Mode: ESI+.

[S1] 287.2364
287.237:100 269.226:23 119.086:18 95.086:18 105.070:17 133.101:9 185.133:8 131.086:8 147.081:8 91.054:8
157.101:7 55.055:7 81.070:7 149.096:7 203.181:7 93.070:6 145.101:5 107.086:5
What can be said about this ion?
The ion is C20H31O+. (p = 1.00). RT = 355 s.
Annotated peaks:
  55.055 C4H7+
  81.070 C6H9+
  91.054 C7H7+
  93.070 C7H9+
  95.086 C7H11+
  105.070 C8H9+
  107.086 C8H11+
  119.086 C9H11+
  131.086 C10H11+
  133.101 C10H13+
  145.101 C11H13+
  147.081 C10H11O+
  149.096 C10H13O+
  157.101 C12H13+
  185.133 C14H17+
  203.181 C15H23+ loss of C5H8O
  269.226 C20H29+ loss of H2O
  287.237 C20H31O+ (precursor)

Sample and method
Organism: Mus musculus
Acquired on: Q Exactive
Preparation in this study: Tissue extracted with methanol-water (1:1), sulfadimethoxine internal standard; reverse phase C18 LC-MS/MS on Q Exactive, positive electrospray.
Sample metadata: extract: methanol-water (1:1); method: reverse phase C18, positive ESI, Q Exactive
Study: ABX 3D Mouse Plates 1-16
Tags: 3DMouse
MassIVE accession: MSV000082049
